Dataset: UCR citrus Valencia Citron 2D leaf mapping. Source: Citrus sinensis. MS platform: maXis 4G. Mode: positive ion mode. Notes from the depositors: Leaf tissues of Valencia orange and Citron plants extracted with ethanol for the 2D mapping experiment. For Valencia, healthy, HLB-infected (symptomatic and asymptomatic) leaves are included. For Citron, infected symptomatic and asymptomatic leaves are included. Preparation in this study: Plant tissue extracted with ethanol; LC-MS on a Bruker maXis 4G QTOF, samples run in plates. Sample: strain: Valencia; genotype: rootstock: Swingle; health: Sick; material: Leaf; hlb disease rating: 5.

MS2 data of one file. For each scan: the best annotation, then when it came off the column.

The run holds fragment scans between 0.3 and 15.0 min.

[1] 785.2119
127.037 72
145.052 34
163.060 29
207.069 32
291.097 30
307.078 41 C15H15O7+
317.067 999 C16H13O7+
318.069 173
359.074 34
623.164 99
624.169 94
782.431 119
783.422 38
785.222 31 precursor
Annotation: C34H41O21+; most likely C34H40O21 as [M+H]+. No structure assigned. RT = 152 s

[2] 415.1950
81.033 107 C5H5O+
85.029 129 C4H5O2+
93.065 123
119.087 315
121.100 999 C9H13+
122.105 87
145.099 109
149.097 476 C10H13O+
150.097 157
167.104 256
171.092 91
283.151 95 C15H23O5+
293.140 282 C16H21O5+
311.149 579 C16H23O6+
Annotation: The ion is C20H31O9+. RT = 188 s

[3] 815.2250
85.028 58 C4H5O2+
103.037 54
127.039 154 C6H7O3+
145.048 97 C6H9O4+
207.062 27
307.103 30
332.056 94
347.078 999 C17H15O8+
348.078 211
349.080 40
653.176 195
654.186 30
811.433 46
815.223 38 precursor
Annotation: C35H43O22+; most likely C35H42O22 as [M+H]+. No structure assigned. RT = 149 s.
Candidates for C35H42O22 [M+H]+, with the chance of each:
- 0.16 COc1cc(-c2oc3c(OC)c(O)cc(O)c3c(=O)c2OC2OC(COC(=O)CC(C)(O)CC(=O)OC3OC(CO)C(O)C(O)C3O)C(O)C(O)C2O)ccc1O
- 0.84 other

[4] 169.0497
79.055 62 C6H7+
80.931 79
81.034 65 C5H5O+
96.999 67
102.970 62
129.979 44
137.022 953 C7H5O3+
138.025 69
148.020 136
151.096 69
169.049 999 precursor
Annotation: The ion is C8H9O4+. May be an in-source fragment. RT = 142 s

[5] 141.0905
81.070 280 C6H9+
85.057 68
95.085 360 C7H11+
97.063 999 C6H9O+
97.990 208
108.031 75
111.037 83
111.080 70 C7H11O+
117.039 233
120.044 158
123.083 518
126.025 68
126.048 178
141.090 796 precursor
Annotation: The ion is C8H13O2+. RT = 114 s

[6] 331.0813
149.060 119 C9H9O2+
168.005 42
245.044 30 C13H9O5+
257.122 18
273.040 30 C14H9O6+
301.036 67 C15H9O7+
302.030 27
303.049 20 C15H11O7+
303.093 22
315.860 20
316.058 317
317.063 35
329.137 20
331.080 999 precursor
Annotation: The ion is C17H15O7+. RT = 254 s

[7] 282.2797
85.950 46
90.978 124
111.116 83 C8H15+
125.132 94 C9H17+
158.969 46
220.873 54
224.225 61
233.896 50
234.983 46
240.267 516 C16H34N+
241.274 104
261.893 54
279.288 70
282.280 999 precursor
Annotation: The ion is C18H36NO+. RT = 877 s

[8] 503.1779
105.018 22
119.050 34
147.043 131 C9H7O2+
175.039 155 C10H7O3+
176.045 28
179.077 45
207.065 999 C11H11O4+
208.070 96
217.158 22
225.088 22
351.105 62 C17H19O8+
369.117 143 C17H21O9+
500.207 35
501.193 29
Annotation: C22H31O13+; most likely C22H30O13 as [M+H]+. No structure assigned. RT = 145 s

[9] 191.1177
132.081 73 C9H10N+
133.081 65
134.015 89
142.065 110 C10H8N+
148.076 140 C9H10NO+
149.072 121
160.074 999 C10H10NO+
162.005 148
164.985 65
171.992 78
172.988 67
181.948 86
185.060 67
191.116 353 precursor
Annotation: C11H15N2O+; most likely C11H14N2O as [M+H]+. No structure assigned. RT = 46 s.
Candidates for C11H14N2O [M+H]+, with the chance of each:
- 0.30 N-Methylserotonin, CNCCc1c[nH]c2ccc(O)cc12
- 0.20 alline, CN1CCC2(O)c3ccccc3NC12
- 0.14 Norpsilocin, CNCCc1c[nH]c2cccc(O)c12
- 0.36 other

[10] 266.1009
84.046 221 C4H6NO+
91.055 354 C7H7+
102.056 387 C4H8NO2+
130.050 999 C5H8NO3+
131.052 83
145.029 67
148.060 657 C5H10NO4+
158.976 62
219.074 65
220.093 123
239.065 64
246.077 79
248.087 117
266.101 443 precursor
Annotation: Formula C13H15NO5, ion [M+H]+. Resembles N-Phenylacetylglutamic acid (O=C(O)CCC(NC(=O)Cc1ccccc1)C(=O)O) but not peak for peak; possibly an isomer. RT = 114 s

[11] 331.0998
77.038 62 C6H5+
91.057 78
105.033 730 C7H5O+
149.054 135
163.075 55 C10H11O2+
177.055 162 C10H9O3+
191.069 77
215.023 70
269.067 66
281.035 65
297.058 301
311.109 143
312.120 77
331.099 999 precursor
Annotation: C12H20NaO9+; most likely C12H20O9 as [M+Na]+. No structure assigned. Another ion of the same compound would help confirm this. RT = 82 s
